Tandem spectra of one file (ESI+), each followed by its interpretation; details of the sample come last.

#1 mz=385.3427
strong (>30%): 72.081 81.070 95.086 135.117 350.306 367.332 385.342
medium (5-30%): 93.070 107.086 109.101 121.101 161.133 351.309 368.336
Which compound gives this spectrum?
C22H45N2O3+; most likely C22H44N2O3 as [M+H]+. No structure assigned. tR 4.2 min.
Peak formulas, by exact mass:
  m/z 385.342 precursor
  m/z 367.332 C22H43N2O2+ loss of H2O
  m/z 350.306 C22H40NO2+ loss of H2O + NH3
  m/z 161.133 C12H17+
  m/z 135.117 C10H15+
  m/z 121.101 C9H13+
  m/z 109.101 C8H13+
  m/z 107.086 C8H11+
  m/z 95.086 C7H11+
  m/z 93.070 C7H9+
  m/z 81.070 C6H9+
  m/z 72.081 C4H10N+

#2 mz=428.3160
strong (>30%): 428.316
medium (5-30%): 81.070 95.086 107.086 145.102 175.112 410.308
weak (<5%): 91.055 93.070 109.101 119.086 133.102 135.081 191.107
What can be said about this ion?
The ion is C27H42NO3+. tR 4.2 min.
Peak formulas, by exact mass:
  m/z 428.316 precursor
  m/z 410.308 C27H40NO2+ loss of H2O
  m/z 191.107 C12H15O2+
  m/z 175.112 C12H15O+
  m/z 145.102 C11H13+
  m/z 135.081 C9H11O+
  m/z 133.102 C10H13+
  m/z 119.086 C9H11+
  m/z 109.101 C8H13+
  m/z 107.086 C8H11+
  m/z 95.086 C7H11+
  m/z 93.070 C7H9+
  m/z 91.055 C7H7+
  m/z 81.070 C6H9+

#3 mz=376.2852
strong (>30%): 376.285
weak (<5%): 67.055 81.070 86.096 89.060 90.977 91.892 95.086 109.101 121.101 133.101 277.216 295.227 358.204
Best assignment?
The ion is C23H38NO3+. tR 4.2 min.
Peak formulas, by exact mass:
  m/z 376.285 precursor
  m/z 295.227 C18H31O3+ loss of C5H7N
  m/z 277.216 C18H29O2+ loss of C5H9NO
  m/z 133.101 C10H13+
  m/z 121.101 C9H13+
  m/z 109.101 C8H13+
  m/z 95.086 C7H11+
  m/z 86.096 C5H12N+
  m/z 81.070 C6H9+
  m/z 67.055 C5H7+

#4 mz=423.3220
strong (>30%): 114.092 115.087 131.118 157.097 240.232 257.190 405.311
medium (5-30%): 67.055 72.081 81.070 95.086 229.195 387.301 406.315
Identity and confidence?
C24H43N2O4+; most likely C24H42N2O4 as [M+H]+. No structure assigned. tR 4.2 min.
Peak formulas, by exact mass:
  m/z 405.311 C24H41N2O3+ loss of H2O
  m/z 387.301 C24H39N2O2+ loss of 2 H2O
  m/z 240.232 C15H30NO+
  m/z 229.195 C17H25+
  m/z 157.097 C7H13N2O2+
  m/z 131.118 C6H15N2O+
  m/z 115.087 C5H11N2O+
  m/z 114.092 C6H12NO+
  m/z 95.086 C7H11+
  m/z 81.070 C6H9+
  m/z 72.081 C4H10N+
  m/z 67.055 C5H7+

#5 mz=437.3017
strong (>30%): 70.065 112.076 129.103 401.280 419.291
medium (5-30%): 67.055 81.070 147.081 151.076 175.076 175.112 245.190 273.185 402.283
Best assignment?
Ion formula probably C24H41N2O5+. tR 4.4 min.
Peak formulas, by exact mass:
  m/z 419.291 C24H39N2O4+ loss of H2O
  m/z 401.280 C24H37N2O3+ loss of 2 H2O
  m/z 273.185 C18H25O2+
  m/z 245.190 C17H25O+
  m/z 175.112 C12H15O+
  m/z 175.076 C11H11O2+
  m/z 151.076 C9H11O2+
  m/z 147.081 C10H11O+
  m/z 129.103 C6H13N2O+
  m/z 112.076 C6H10NO+
  m/z 81.070 C6H9+
  m/z 70.065 C4H8N+
  m/z 67.055 C5H7+

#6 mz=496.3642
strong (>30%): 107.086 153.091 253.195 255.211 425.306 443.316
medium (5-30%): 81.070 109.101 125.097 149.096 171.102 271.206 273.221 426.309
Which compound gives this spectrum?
C28H50NO6+; most likely C28H46O6 as [M+NH4]+. No structure assigned. tR 4.4 min.
Peak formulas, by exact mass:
  m/z 443.316 C28H43O4+ loss of 2 H2O + NH3
  m/z 425.306 C28H41O3+ loss of H9NO3
  m/z 273.221 C19H29O+
  m/z 271.206 C19H27O+
  m/z 255.211 C19H27+
  m/z 253.195 C19H25+
  m/z 171.102 C9H15O3+
  m/z 153.091 C9H13O2+
  m/z 149.096 C10H13O+
  m/z 125.097 C8H13O+
  m/z 109.101 C8H13+
  m/z 107.086 C8H11+
  m/z 81.070 C6H9+

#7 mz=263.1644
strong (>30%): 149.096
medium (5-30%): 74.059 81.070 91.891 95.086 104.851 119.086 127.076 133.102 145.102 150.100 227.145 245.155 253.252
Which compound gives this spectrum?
C16H23O3+; most likely C16H22O3 as [M+H]+. No structure assigned. tR 4.4 min.
Peak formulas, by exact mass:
  m/z 245.155 C16H21O2+ loss of H2O
  m/z 149.096 C10H13O+
  m/z 145.102 C11H13+
  m/z 133.102 C10H13+
  m/z 127.076 C7H11O2+
  m/z 119.086 C9H11+
  m/z 95.086 C7H11+
  m/z 81.070 C6H9+
Candidates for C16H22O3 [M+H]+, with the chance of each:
  0.16 Cc1cc(C)c2c(c1C)OC(C)(CCC(=O)O)CC2 (in silico)
  0.06 CC(=CCc1c(O)cc(C)c(C)c1C)CCC(=O)O
  0.78 something else

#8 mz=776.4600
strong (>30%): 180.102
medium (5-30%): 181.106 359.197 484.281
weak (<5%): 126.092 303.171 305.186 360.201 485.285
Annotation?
Not annotated. tR 4.4 min.

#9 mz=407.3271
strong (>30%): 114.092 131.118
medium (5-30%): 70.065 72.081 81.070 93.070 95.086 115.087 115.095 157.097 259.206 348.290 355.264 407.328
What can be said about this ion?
C24H43N2O3+; most likely C24H42N2O3 as [M+H]+. No structure assigned. tR 4.5 min.
Peak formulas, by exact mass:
  m/z 407.328 precursor
  m/z 348.290 C22H38NO2+ loss of C2H5NO
  m/z 259.206 C18H27O+
  m/z 157.097 C7H13N2O2+
  m/z 131.118 C6H15N2O+
  m/z 115.087 C5H11N2O+
  m/z 114.092 C6H12NO+
  m/z 95.086 C7H11+
  m/z 93.070 C7H9+
  m/z 81.070 C6H9+
  m/z 72.081 C4H10N+
  m/z 70.065 C4H8N+

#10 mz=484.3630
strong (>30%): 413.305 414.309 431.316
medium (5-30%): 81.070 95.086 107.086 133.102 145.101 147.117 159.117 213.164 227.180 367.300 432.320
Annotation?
C27H50NO6+; most likely C27H46O6 as [M+NH4]+. No structure assigned. tR 4.5 min.
Peak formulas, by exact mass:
  m/z 431.316 C27H43O4+ loss of 2 H2O + NH3
  m/z 413.305 C27H41O3+ loss of H9NO3
  m/z 367.300 C26H39O+
  m/z 227.180 C17H23+
  m/z 213.164 C16H21+
  m/z 159.117 C12H15+
  m/z 147.117 C11H15+
  m/z 145.101 C11H13+
  m/z 133.102 C10H13+
  m/z 107.086 C8H11+
  m/z 95.086 C7H11+
  m/z 81.070 C6H9+
Candidates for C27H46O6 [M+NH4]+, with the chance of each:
  0.13 CC(CCC(O)C(C)C(=O)O)C1CCC2C3C(O)CC4CC(O)CCC4(C)C3CC(O)C12C
  0.11 CC(CCCC(C)(O)C(=O)O)C1CCC2C3C(O)CC4CC(O)CCC4(C)C3CC(O)C12C
  0.03 CC(CCC(O)C(C)C(=O)O)C1C(O)CC2C3C(O)CC4CC(O)CCC4(C)C3CCC21C
  0.73 something else

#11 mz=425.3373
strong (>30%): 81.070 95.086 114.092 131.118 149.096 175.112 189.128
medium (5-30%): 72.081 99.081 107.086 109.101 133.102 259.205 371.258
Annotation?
Ion formula probably C24H45N2O4+. This ion alone may not settle the call. tR 4.5 min.
Peak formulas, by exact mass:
  m/z 189.128 C13H17O+
  m/z 175.112 C12H15O+
  m/z 149.096 C10H13O+
  m/z 133.102 C10H13+
  m/z 131.118 C6H15N2O+
  m/z 114.092 C6H12NO+
  m/z 109.101 C8H13+
  m/z 107.086 C8H11+
  m/z 99.081 C6H11O+
  m/z 95.086 C7H11+
  m/z 81.070 C6H9+
  m/z 72.081 C4H10N+

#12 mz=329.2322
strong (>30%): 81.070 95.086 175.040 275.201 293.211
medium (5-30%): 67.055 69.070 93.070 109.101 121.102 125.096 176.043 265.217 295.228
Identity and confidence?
Ion C18H33O5+; neutral C18H32O5, RDBE 3; structure open. tR 4.5 min.
Peak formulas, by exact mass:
  m/z 293.211 C18H29O3+ loss of 2 H2O
  m/z 275.201 C18H27O2+ loss of 3 H2O
  m/z 265.217 C17H29O2+ loss of CH2O2 + H2O
  m/z 125.096 C8H13O+
  m/z 121.102 C9H13+
  m/z 109.101 C8H13+
  m/z 95.086 C7H11+
  m/z 93.070 C7H9+
  m/z 81.070 C6H9+
  m/z 69.070 C5H9+
  m/z 67.055 C5H7+

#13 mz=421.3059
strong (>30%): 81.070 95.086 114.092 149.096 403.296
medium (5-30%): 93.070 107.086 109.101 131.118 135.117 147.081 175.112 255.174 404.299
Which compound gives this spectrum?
C24H41N2O4+; most likely C24H40N2O4 as [M+H]+. No structure assigned. tR 4.6 min.
Peak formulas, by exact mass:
  m/z 403.296 C24H39N2O3+ loss of H2O
  m/z 175.112 C12H15O+
  m/z 149.096 C10H13O+
  m/z 147.081 C10H11O+
  m/z 135.117 C10H15+
  m/z 131.118 C6H15N2O+
  m/z 114.092 C6H12NO+
  m/z 109.101 C8H13+
  m/z 107.086 C8H11+
  m/z 95.086 C7H11+
  m/z 93.070 C7H9+
  m/z 81.070 C6H9+

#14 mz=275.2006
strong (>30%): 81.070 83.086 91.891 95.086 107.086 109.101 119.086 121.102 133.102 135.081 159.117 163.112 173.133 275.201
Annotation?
Formula only (level 4): ion C18H27O2+; adduct uncertain. tR 4.6 min.
Peak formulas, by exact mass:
  m/z 275.201 precursor
  m/z 173.133 C13H17+
  m/z 163.112 C11H15O+
  m/z 159.117 C12H15+
  m/z 135.081 C9H11O+
  m/z 133.102 C10H13+
  m/z 121.102 C9H13+
  m/z 119.086 C9H11+
  m/z 109.101 C8H13+
  m/z 107.086 C8H11+
  m/z 95.086 C7H11+
  m/z 83.086 C6H11+
  m/z 81.070 C6H9+

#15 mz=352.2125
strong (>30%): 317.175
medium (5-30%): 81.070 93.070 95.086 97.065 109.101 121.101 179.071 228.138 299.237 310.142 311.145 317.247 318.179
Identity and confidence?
C19H30NO5+; most likely C19H26O5 as [M+NH4]+. No structure assigned. tR 4.6 min.
Peak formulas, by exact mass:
  m/z 317.175 C19H25O4+ loss of H2O + NH3
  m/z 179.071 C10H11O3+
  m/z 121.101 C9H13+
  m/z 109.101 C8H13+
  m/z 97.065 C6H9O+
  m/z 95.086 C7H11+
  m/z 93.070 C7H9+
  m/z 81.070 C6H9+

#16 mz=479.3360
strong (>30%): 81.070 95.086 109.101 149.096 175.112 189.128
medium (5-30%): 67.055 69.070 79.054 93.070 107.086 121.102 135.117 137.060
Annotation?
The ion is C28H47O6+. tR 4.6 min.
Peak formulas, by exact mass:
  m/z 189.128 C13H17O+
  m/z 175.112 C12H15O+
  m/z 149.096 C10H13O+
  m/z 137.060 C8H9O2+
  m/z 135.117 C10H15+
  m/z 121.102 C9H13+
  m/z 109.101 C8H13+
  m/z 107.086 C8H11+
  m/z 95.086 C7H11+
  m/z 93.070 C7H9+
  m/z 81.070 C6H9+
  m/z 79.054 C6H7+
  m/z 69.070 C5H9+
  m/z 67.055 C5H7+

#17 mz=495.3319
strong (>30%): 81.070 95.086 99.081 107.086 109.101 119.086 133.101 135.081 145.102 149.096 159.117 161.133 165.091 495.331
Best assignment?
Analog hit: carbenoxolone | CC1(C(=O)O)CCC2(C)CCC3(C)C(=CC(=O)C4C5(C)CCC(OC(=O)CCC(=O)O)C(C)(C)C5CCC43C)C2C1 | [M+H]+ | delta -76.0313 | -C6H4. Formula C28H46O7, [M+H]+. The formula is firmer than the structure. tR 4.7 min.
Peak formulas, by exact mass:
  m/z 495.331 precursor
  m/z 161.133 C12H17+
  m/z 159.117 C12H15+
  m/z 149.096 C10H13O+
  m/z 145.102 C11H13+
  m/z 135.081 C9H11O+
  m/z 133.101 C10H13+
  m/z 119.086 C9H11+
  m/z 109.101 C8H13+
  m/z 107.086 C8H11+
  m/z 99.081 C6H11O+
  m/z 95.086 C7H11+
  m/z 81.070 C6H9+

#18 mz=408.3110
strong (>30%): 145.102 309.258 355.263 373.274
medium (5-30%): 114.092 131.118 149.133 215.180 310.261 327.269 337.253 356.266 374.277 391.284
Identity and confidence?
The ion is C24H42NO4+. tR 4.7 min.
Peak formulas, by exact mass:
  m/z 391.284 C24H39O4+ loss of NH3
  m/z 373.274 C24H37O3+ loss of H2O + NH3
  m/z 355.263 C24H35O2+ loss of 2 H2O + NH3
  m/z 337.253 C24H33O+ loss of H9NO3
  m/z 327.269 C23H35O+ loss of CH7NO3
  m/z 309.258 C23H33+ loss of CH9NO4
  m/z 215.180 C16H23+
  m/z 149.133 C11H17+
  m/z 145.102 C11H13+

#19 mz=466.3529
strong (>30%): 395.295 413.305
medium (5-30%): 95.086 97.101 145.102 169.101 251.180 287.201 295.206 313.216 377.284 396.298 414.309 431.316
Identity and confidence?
Level 3: related to the [M+NH4]+ ion of trihydroxycholestanoic acid, CC(CCCC(C)C1CCC2C3C(O)CC4CC(O)CCC4(C)C3CC(O)C12C)C(=O)O, with -H2 (-2.0157 Da). Formula C27H44O5, [M+NH4]+. The formula is firmer than the structure. tR 4.7 min.
Peak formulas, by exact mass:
  m/z 431.316 C27H43O4+ loss of H2O + NH3
  m/z 413.305 C27H41O3+ loss of 2 H2O + NH3
  m/z 395.295 C27H39O2+ loss of H9NO3
  m/z 377.284 C27H37O+ loss of H11NO4
  m/z 251.180 C19H23+
  m/z 169.101 C13H13+
  m/z 145.102 C11H13+
  m/z 97.101 C7H13+
  m/z 95.086 C7H11+

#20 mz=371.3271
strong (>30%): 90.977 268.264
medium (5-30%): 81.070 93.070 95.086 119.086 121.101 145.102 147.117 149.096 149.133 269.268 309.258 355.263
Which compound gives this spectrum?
The ion is C21H43N2O3+. tR 4.7 min.
Peak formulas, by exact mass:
  m/z 268.264 C17H34NO+
  m/z 149.133 C11H17+
  m/z 149.096 C10H13O+
  m/z 147.117 C11H15+
  m/z 145.102 C11H13+
  m/z 121.101 C9H13+
  m/z 119.086 C9H11+
  m/z 95.086 C7H11+
  m/z 93.070 C7H9+
  m/z 81.070 C6H9+

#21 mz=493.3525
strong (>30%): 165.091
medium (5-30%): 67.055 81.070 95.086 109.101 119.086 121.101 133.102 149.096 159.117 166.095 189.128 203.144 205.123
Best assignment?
The ion is C29H49O6+. tR 4.8 min.
Peak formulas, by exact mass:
  m/z 205.123 C13H17O2+
  m/z 203.144 C14H19O+
  m/z 189.128 C13H17O+
  m/z 165.091 C10H13O2+
  m/z 159.117 C12H15+
  m/z 149.096 C10H13O+
  m/z 133.102 C10H13+
  m/z 121.101 C9H13+
  m/z 119.086 C9H11+
  m/z 109.101 C8H13+
  m/z 95.086 C7H11+
  m/z 81.070 C6H9+
  m/z 67.055 C5H7+

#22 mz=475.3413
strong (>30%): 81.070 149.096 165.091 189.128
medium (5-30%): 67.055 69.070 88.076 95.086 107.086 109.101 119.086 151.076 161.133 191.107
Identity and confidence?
The ion is C29H47O5+. tR 4.8 min.
Peak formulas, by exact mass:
  m/z 191.107 C12H15O2+
  m/z 189.128 C13H17O+
  m/z 165.091 C10H13O2+
  m/z 161.133 C12H17+
  m/z 151.076 C9H11O2+
  m/z 149.096 C10H13O+
  m/z 119.086 C9H11+
  m/z 109.101 C8H13+
  m/z 107.086 C8H11+
  m/z 95.086 C7H11+
  m/z 81.070 C6H9+
  m/z 69.070 C5H9+
  m/z 67.055 C5H7+

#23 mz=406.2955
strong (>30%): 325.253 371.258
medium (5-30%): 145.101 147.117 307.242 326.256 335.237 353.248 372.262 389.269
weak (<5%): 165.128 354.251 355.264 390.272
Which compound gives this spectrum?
The ion is C24H40NO4+. tR 4.8 min.
Peak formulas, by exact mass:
  m/z 389.269 C24H37O4+ loss of NH3
  m/z 371.258 C24H35O3+ loss of H2O + NH3
  m/z 353.248 C24H33O2+ loss of 2 H2O + NH3
  m/z 335.237 C24H31O+ loss of H9NO3
  m/z 325.253 C23H33O+ loss of CH7NO3
  m/z 307.242 C23H31+ loss of CH9NO4
  m/z 165.128 C11H17O+
  m/z 147.117 C11H15+
  m/z 145.101 C11H13+

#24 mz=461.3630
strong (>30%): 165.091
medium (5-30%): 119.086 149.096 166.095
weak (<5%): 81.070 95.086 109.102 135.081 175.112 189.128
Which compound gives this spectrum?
The ion is C29H49O4+. tR 4.8 min.
Peak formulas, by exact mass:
  m/z 165.091 C10H13O2+
  m/z 149.096 C10H13O+
  m/z 119.086 C9H11+

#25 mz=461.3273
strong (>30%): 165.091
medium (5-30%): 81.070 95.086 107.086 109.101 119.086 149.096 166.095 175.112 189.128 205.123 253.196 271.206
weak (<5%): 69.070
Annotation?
The ion is C28H45O5+. tR 4.9 min.
Peak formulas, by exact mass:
  m/z 271.206 C19H27O+
  m/z 253.196 C19H25+
  m/z 205.123 C13H17O2+
  m/z 189.128 C13H17O+
  m/z 175.112 C12H15O+
  m/z 165.091 C10H13O2+
  m/z 149.096 C10H13O+
  m/z 119.086 C9H11+
  m/z 109.101 C8H13+
  m/z 107.086 C8H11+
  m/z 95.086 C7H11+
  m/z 81.070 C6H9+
  m/z 69.070 C5H9+

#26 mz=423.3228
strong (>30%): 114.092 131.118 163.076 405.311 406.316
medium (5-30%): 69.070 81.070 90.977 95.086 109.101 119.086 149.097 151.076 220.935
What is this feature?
Ion formula probably C24H43N2O4+. tR 4.9 min.
Peak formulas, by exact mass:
  m/z 405.311 C24H41N2O3+ loss of H2O
  m/z 163.076 C10H11O2+
  m/z 151.076 C9H11O2+
  m/z 149.097 C10H13O+
  m/z 131.118 C6H15N2O+
  m/z 119.086 C9H11+
  m/z 114.092 C6H12NO+
  m/z 109.101 C8H13+
  m/z 95.086 C7H11+
  m/z 81.070 C6H9+
  m/z 69.070 C5H9+

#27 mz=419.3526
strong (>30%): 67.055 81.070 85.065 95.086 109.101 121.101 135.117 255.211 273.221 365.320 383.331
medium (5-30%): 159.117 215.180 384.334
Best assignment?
The ion is C27H47O3+. tR 4.9 min.
Peak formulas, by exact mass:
  m/z 383.331 C27H43O+ loss of 2 H2O
  m/z 365.320 C27H41+ loss of 3 H2O
  m/z 273.221 C19H29O+
  m/z 215.180 C16H23+
  m/z 159.117 C12H15+
  m/z 135.117 C10H15+
  m/z 121.101 C9H13+
  m/z 109.101 C8H13+
  m/z 95.086 C7H11+
  m/z 85.065 C5H9O+
  m/z 81.070 C6H9+
  m/z 67.055 C5H7+

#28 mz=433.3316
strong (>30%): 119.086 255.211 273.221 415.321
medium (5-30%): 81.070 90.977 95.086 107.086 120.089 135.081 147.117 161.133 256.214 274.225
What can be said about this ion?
C27H45O4+; most likely C27H44O4 as [M+H]+. No structure assigned. tR 4.9 min.
Peak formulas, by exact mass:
  m/z 415.321 C27H43O3+ loss of H2O
  m/z 273.221 C19H29O+
  m/z 255.211 C19H27+
  m/z 161.133 C12H17+
  m/z 147.117 C11H15+
  m/z 135.081 C9H11O+
  m/z 119.086 C9H11+
  m/z 107.086 C8H11+
  m/z 95.086 C7H11+
  m/z 81.070 C6H9+

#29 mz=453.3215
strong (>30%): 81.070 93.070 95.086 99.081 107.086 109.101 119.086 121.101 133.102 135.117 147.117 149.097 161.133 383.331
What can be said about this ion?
The ion is C26H45O6+. tR 4.9 min.
Peak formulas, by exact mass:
  m/z 161.133 C12H17+
  m/z 149.097 C10H13O+
  m/z 147.117 C11H15+
  m/z 135.117 C10H15+
  m/z 133.102 C10H13+
  m/z 121.101 C9H13+
  m/z 119.086 C9H11+
  m/z 109.101 C8H13+
  m/z 107.086 C8H11+
  m/z 99.081 C6H11O+
  m/z 95.086 C7H11+
  m/z 93.070 C7H9+
  m/z 81.070 C6H9+

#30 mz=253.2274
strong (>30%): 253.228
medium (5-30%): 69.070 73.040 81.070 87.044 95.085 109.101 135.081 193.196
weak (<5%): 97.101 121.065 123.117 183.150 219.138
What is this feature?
The ion is C15H29N2O+. tR 5.0 min.
Peak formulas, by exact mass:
  m/z 253.228 precursor
  m/z 193.196 C14H25+ loss of CH4N2O
  m/z 183.150 C10H19N2O+ loss of C5H10
  m/z 135.081 C9H11O+
  m/z 123.117 C9H15+
  m/z 121.065 C8H9O+
  m/z 109.101 C8H13+
  m/z 97.101 C7H13+
  m/z 95.085 C7H11+
  m/z 81.070 C6H9+
  m/z 73.040 C2H5N2O+
  m/z 69.070 C5H9+

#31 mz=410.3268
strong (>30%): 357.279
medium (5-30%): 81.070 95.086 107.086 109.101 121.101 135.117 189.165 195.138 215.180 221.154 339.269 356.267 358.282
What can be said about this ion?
The ion is C24H44NO4+. tR 5.0 min.
Peak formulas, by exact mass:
  m/z 357.279 C24H37O2+ loss of 2 H2O + NH3
  m/z 339.269 C24H35O+ loss of H9NO3
  m/z 221.154 C14H21O2+
  m/z 215.180 C16H23+
  m/z 195.138 C12H19O2+
  m/z 189.165 C14H21+
  m/z 135.117 C10H15+
  m/z 121.101 C9H13+
  m/z 109.101 C8H13+
  m/z 107.086 C8H11+
  m/z 95.086 C7H11+
  m/z 81.070 C6H9+

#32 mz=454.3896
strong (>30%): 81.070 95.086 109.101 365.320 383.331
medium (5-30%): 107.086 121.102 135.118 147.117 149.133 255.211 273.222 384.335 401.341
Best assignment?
C27H52NO4+; most likely C27H48O4 as [M+NH4]+. No structure assigned. tR 5.0 min.
Peak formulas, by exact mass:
  m/z 401.341 C27H45O2+ loss of 2 H2O + NH3
  m/z 383.331 C27H43O+ loss of H9NO3
  m/z 365.320 C27H41+ loss of H11NO4
  m/z 149.133 C11H17+
  m/z 147.117 C11H15+
  m/z 135.118 C10H15+
  m/z 121.102 C9H13+
  m/z 109.101 C8H13+
  m/z 107.086 C8H11+
  m/z 95.086 C7H11+
  m/z 81.070 C6H9+

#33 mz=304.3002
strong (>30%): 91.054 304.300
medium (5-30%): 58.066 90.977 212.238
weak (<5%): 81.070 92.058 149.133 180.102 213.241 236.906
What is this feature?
[M]+ of C21H38N: Benzododecinium, CCCCCCCCCCCC[N+](C)(C)Cc1ccccc1, or an isomer much like it. tR 5.1 min.
Peak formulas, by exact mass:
  m/z 304.300 precursor
  m/z 212.238 C14H30N+ loss of C7H8
  m/z 91.054 C7H7+
  m/z 58.066 C3H8N+
Candidates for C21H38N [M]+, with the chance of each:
  0.92 Benzododecinium, CCCCCCCCCCCC[N+](C)(C)Cc1ccccc1
  0.08 something else

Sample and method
Organism: Homo sapiens
MS platform: Q Exactive
Preparation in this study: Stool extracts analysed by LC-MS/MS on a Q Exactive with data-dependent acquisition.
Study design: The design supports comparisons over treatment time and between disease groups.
Run details: time: week 2; clinical group: inflammatory bowel disease; material: feces
Project: Untargeted Metabolomics Samples UCSD
MassIVE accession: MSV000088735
